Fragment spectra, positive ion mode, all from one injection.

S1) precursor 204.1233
strong (>30%): 123.0805 [C8H11O+ (loss of CH7NO3)] 141.0912 [C8H13O2+ (loss of CH5NO2)] 169.0859 [C9H13O3+ (loss of H2O + NH3)] 187.0967 [C9H15O4+ (loss of NH3)]
medium (5-30%): 79.0544 [C6H7+] 81.0700 [C6H9+] 95.0855 [C7H11+] 105.0699 [C8H9+ (loss of CH9NO4)] 124.0839 151.0754 [C9H11O2+ (loss of 2 H2O + NH3)] 188.1001
Annotation: C9H18NO4+; most likely C9H14O4 as [M+NH4]+. No structure assigned. It comes off at 144 s.

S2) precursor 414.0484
strong (>30%): 85.0285 [C4H5O2+] 198.9927 [C6H9Cl2O3+]
medium (5-30%): 57.0340 [C3H5O+] 70.0654 81.0337 [C5H5O+] 84.0808 86.0965 121.0053 [C4H6ClO2+] 127.0393 [C6H7O3+] 145.0053 [C6H6ClO2+] 162.0314 [C6H9ClNO2+] 163.0156 [C6H8ClO3+] 180.9820 [C6H7Cl2O2+] 181.0265 [C6H10ClO4+] 182.9790 200.9897 216.0188 [C6H12Cl2NO3+] 216.0635 [C6H15ClNO5+]
weak (<5%): 89.0597 [C4H9O2+] 96.0443 97.0284 [C5H5O2+] 180.0425 [C6H11ClNO3+]
Annotation: The ion is C12H23Cl3NO8+. Class: Organooxygen compounds. It comes off at 145 s.

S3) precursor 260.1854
strong (>30%): 81.0700 [C6H9+] 95.0855 [C7H11+] 100.0394 111.0803 [C7H11O+] 123.0806 [C8H11O+] 146.0449 151.0754 179.1066 [C11H15O2+ (loss of C2H11NO2)] 189.0912 207.1017 225.1121 243.1226
medium (5-30%): 74.0967 93.0699 [C7H9+] 97.0648 [C6H9O+] 99.0441 [C5H7O2+] 101.0598 [C5H9O2+] 105.0700 [C8H9+] 107.0856 [C8H11+] 109.0650 [C7H9O+] 118.0501 119.0857 [C9H11+] 125.0599 [C7H9O2+] 133.1012 [C10H13+] 137.0964 [C9H13O+] 139.0757 [C8H11O2+] 141.0911 [C8H13O2+] 161.0961 [C11H13O+ (loss of C2H13NO3)] 165.0911 [C10H13O2+ (loss of C3H13NO2)] 167.1068 [C10H15O2+ (loss of C3H11NO2)] 169.0860 183.1022 [C10H15O3+ (loss of C3H11NO)] 185.0815 209.1178 227.1273 245.1382
Annotation: The ion is C13H26NO4+. It comes off at 144 s.

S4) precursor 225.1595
strong (>30%): 207.1493 [C12H19N2O+ (loss of H2O)] 225.1597 [C12H21N2O2+ precursor]
medium (5-30%): 155.0703 181.0496 208.1528
weak (<5%): 73.0286 [C3H5O2+] 95.0855 [C7H11+] 99.0440 [C5H7O2+] 119.0857 [C9H11+] 123.0805 [C8H11O+] 140.0470 149.0962 [C10H13O+ (loss of C2H8N2O)] 179.1544 [C11H19N2+ (loss of CH2O2)] 209.0811
Annotation: C12H21N2O2+; most likely C12H20N2O2 as [M+H]+. No structure assigned. It comes off at 143 s.

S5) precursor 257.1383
strong (>30%): 99.0440 [C5H7O2+] 133.0650 [C9H9O+] 137.0600 [C8H9O2+] 165.0910 [C10H13O2+ (loss of C3H8O3)]
medium (5-30%): 81.0702 [C6H9+] 85.0650 [C5H9O+] 95.0492 [C6H7O+] 95.0857 [C7H11+] 97.0649 [C6H9O+] 101.0600 [C5H9O2+] 105.0699 [C8H9+] 109.0651 [C7H9O+] 111.0807 [C7H11O+] 119.0860 [C9H11+] 123.0808 [C8H11O+] 133.1015 [C10H13+] 134.0686 135.0809 [C9H11O+] 137.0966 [C9H13O+] 139.0758 [C8H11O2+] 141.0915 [C8H13O2+] 153.0914 [C9H13O2+] 158.1180 159.1166 [C12H15+ (loss of CH6O5)] 163.0756 [C10H11O2+ (loss of C3H10O3)] 163.1121 [C11H15O+ (loss of C2H6O4)] 177.0914 [C11H13O2+ (loss of C2H8O3)] 181.0864 [C10H13O3+ (loss of C3H8O2)] 203.1073 [C13H15O2+ (loss of 3 H2O)] 205.0865 [C12H13O3+ (loss of CH8O2)] 205.1225 223.0968 [C12H15O4+ (loss of CH6O)] 223.1332 241.1069 [C12H17O5+ (loss of CH4)] 241.1438 257.1382 [C13H21O5+ precursor]
Annotation: The ion is C13H21O5+. It comes off at 144 s.

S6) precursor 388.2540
strong (>30%): 89.0597 [C4H9O2+ from *CCOCCO] 133.0861 [C6H13O3+ from *CCOCCOCCO]
medium (5-30%): 177.1122 [C8H17O4+ from *CCOCCOCCOCCO] 371.2274 [C16H35O9+ (loss of NH3)]
weak (<5%): 90.0630 134.0894
Annotation: C16H34O9, seen as [M+NH4]+; assigned to Octaethylene glycol, OCCOCCOCCOCCOCCOCCOCCOCCO. It comes off at 143 s.
Possible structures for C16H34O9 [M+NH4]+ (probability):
Octaethylene glycol, OCCOCCOCCOCCOCCOCCOCCOCCO, p=0.90
other, p=0.10

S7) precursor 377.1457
strong (>30%): 243.0876 [C12H11N4O2+] 377.1454 [C17H21N4O6+ precursor]
medium (5-30%): 57.0339 [C3H5O+] 69.0338 [C4H5O+] 70.0654 71.0496 [C4H7O+] 84.0807 86.0964 93.0698 99.0441 [C5H7O2+] 116.0707 120.0809 130.1661 149.1326 167.1431 172.0869 [C10H10N3+] 216.0766 [C11H10N3O2+] 219.0793 235.1076 244.0908
weak (<5%): 52.9975 55.0184 73.0433 74.0765 76.0367 234.1761
Annotation: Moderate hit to Riboflavin, Cc1cc2nc3c(O)nc(=O)nc-3n(CC(O)C(O)C(O)CO)c2cc1C; C17H20N4O6 as [M+H]+. The formula is firmer than the structure. It comes off at 147 s.

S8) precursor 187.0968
strong (>30%): 95.0855 [C7H11+ (loss of C2H4O4)] 123.0806 [C8H11O+ (loss of CH2O2 + H2O)]
medium (5-30%): 79.0544 [C6H7+] 81.0700 [C6H9+] 105.0699 [C8H9+ (loss of CH6O4)] 124.0839 141.0912 [C8H13O2+ (loss of CH2O2)] 151.0754 [C9H11O2+ (loss of 2 H2O)] 169.0859 [C9H13O3+ (loss of H2O)] 187.0967 [C9H15O4+ precursor]
weak (<5%): 153.0911
Annotation: The ion is C9H15O4+. It comes off at 145 s.
